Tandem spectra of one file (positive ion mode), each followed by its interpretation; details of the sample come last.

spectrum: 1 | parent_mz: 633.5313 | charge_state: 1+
69.0708 341 C5H9+; 81.0706 257 C6H9+; 83.0863 557 C6H11+
95.0862 271 C7H11+; 97.1018 832 C7H13+; 109.1018 237 C8H13+
111.1173 491 C8H15+; 125.1328 213 C9H17+; 149.1328 270 C11H17+
163.1485 224 C12H19+; 179.1434 203 C12H19O+; 245.2270 747 C18H29+
263.2376 1000 C18H31O+; 281.2483 809 C18H33O2+
END
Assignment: The ion is C36H73O8+. Class: Fatty Acyls. tR 14.5 min.
Structure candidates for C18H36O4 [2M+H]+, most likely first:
9,10-Dihydroxystearic acid, CCCCCCCCC(O)C(O)CCCCCCCC(=O)O, p=0.30
9,18-dihydroxyoctadecanoic acid, O=C(O)CCCCCCCC(O)CCCCCCCCCO, p=0.12
10,18-dihydroxyoctadecanoic acid, O=C(O)CCCCCCCCC(O)CCCCCCCCO, p=0.10
8,10-dihydroxyoctadecanoic acid, CCCCCCCCC(O)CC(O)CCCCCCC(=O)O, p=0.04
8,11-dihydroxyoctadecanoic acid, CCCCCCCC(O)CCC(O)CCCCCCC(=O)O, p=0.04
not listed, p=0.40

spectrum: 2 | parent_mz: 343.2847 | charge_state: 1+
67.0552 272 C5H7+; 69.0707 349; 81.0707 676 C6H9+
83.0863 374 C6H11+; 95.0862 1000 C7H11+; 97.1018 278 C7H13+
107.0862 208 C8H11+; 109.1018 923 C8H13+; 121.1017 286 C9H13+
123.1174 581 C9H15+; 135.1173 211 C10H15+; 137.1329 464 C10H17+
149.1331 185 C11H17+; 151.1490 190 C11H19+
END
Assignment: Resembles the [M+H]+ spectrum of FA 20:2 (m/z 309.2788); the precursor differs by +H2O2. So [M+H]+ of C20H38O4. Treat the relationship as a lead only. tR 14.9 min.

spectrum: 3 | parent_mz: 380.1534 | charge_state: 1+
60.0454 123 C2H6NO+; 74.0068 35; 84.0452 68 C4H6NO+
88.0401 79 C3H6NO2+; 116.0169 29; 120.9958 34
130.0503 232 C5H8NO3+; 162.0223 562 C5H8NO3S+; 193.0325 40
219.0480 151 C12H11O2S+; 221.1002 147 C13H17OS+; 249.0949 1000 C14H17O2S+
275.1109 70 C16H19O2S+; 292.1374 68 C16H22NO2S+
END
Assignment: The ion is C19H26NO5S+. Class: Carboxylic acids and derivatives. tR 14.8 min.

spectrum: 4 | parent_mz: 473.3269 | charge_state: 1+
109.1018 389 C8H13+; 149.0966 1000 C10H13O+; 171.1384 396 C10H19O2+
177.1642 475 C13H21+; 185.1328 518 C14H17+; 187.1488 545 C14H19+
191.1436 471 C13H19O+; 217.1590 541 C15H21O+; 233.1544 412 C15H21O2+
391.3012 378 C28H39O+; 409.3115 657 C28H41O2+; 427.3222 637 C28H43O3+
437.3075 417 C29H41O3+; 455.3184 416 C29H43O4+
END
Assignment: Ion C29H45O5+, likely [M+H]+ of C29H44O5; structure open. tR 14.9 min.

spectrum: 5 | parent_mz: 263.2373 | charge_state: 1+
67.0551 386 C5H7+; 81.0707 961 C6H9+; 93.0706 248 C7H9+
95.0862 1000 C7H11+; 107.0861 290 C8H11+; 109.1017 683 C8H13+
121.1017 465 C9H13+; 123.1174 361 C9H15+; 133.1016 245 C10H13+
135.1172 385 C10H15+; 147.1173 211 C11H15+; 149.1329 282 C11H17+
245.2269 504 C18H29+; 263.2376 985 C18H31O+ (precursor)
END
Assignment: The ion is C18H31O+. Class: Fatty Acyls. tR 14.5 min.

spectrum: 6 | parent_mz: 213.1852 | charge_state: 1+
57.0709 349 C4H9+; 69.0707 618 C5H9+; 81.0707 645 C6H9+
83.0862 514 C6H11+; 93.0705 564 C7H9+; 95.0862 1000 C7H11+
97.0655 414 C6H9O+; 97.1019 495 C7H13+; 107.0861 619 C8H11+
109.1018 493 C8H13+; 111.0811 402 C7H11O+; 121.1017 662
135.1173 924 C10H15+; 177.1642 395 C13H21+
END
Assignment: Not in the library, but it fragments like FA 14:1 offset by -14.0157 = -CH2. Ion C13H25O2+, neutral C13H24O2. Most simply one CH2 fewer (demethylated form or lower homolog), position undetermined. The formula is firmer than the structure. tR 15.0 min.

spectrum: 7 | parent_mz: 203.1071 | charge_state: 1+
93.0707 17; 97.0655 18; 97.1019 16
105.0703 33; 107.0861 21; 121.1016 17
125.0963 16; 133.1017 41 C10H13+; 145.0652 23
146.0734 21; 161.0965 1000 C11H13O+; 175.1121 46 C12H15O+
185.0973 22; 203.1074 118 C13H15O2+ (precursor)
END
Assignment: The ion is C13H15O2+. tR 14.8 min.

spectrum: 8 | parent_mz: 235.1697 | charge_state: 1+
57.0709 183 C4H9+; 85.0655 160 C5H9O+; 93.0706 138 C7H9+
95.0862 155 C7H11+; 107.0863 119 C8H11+; 121.1016 148 C9H13+
133.0654 157 C9H9O+; 161.0603 106; 175.1486 143 C13H19+
179.1074 106 C11H15O2+; 189.1644 150 C14H21+; 217.1592 892 C15H21O+
217.1927 149; 235.1698 1000 C15H23O2+ (precursor)
END
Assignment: The ion is C15H23O2+. tR 14.8 min.
Structure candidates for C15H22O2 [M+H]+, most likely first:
Valerenic acid, CC(=CC1CCC(C)C2CCC(C)=C12)C(=O)O, p=0.17
C=C(C)C1CC=C(C)C(OC(=O)C(C)=CC)C1, p=0.03
not listed, p=0.80

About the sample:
Sample origin: Mus musculus
MS platform: Q-Exactive
Study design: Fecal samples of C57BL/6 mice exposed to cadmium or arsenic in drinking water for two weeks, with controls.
Method: nanoLC Q-Exactive positive DDA
Material: feces
Strain: C57BL/6
Medium: drinking water
Time: 2 weeks exposure
Study: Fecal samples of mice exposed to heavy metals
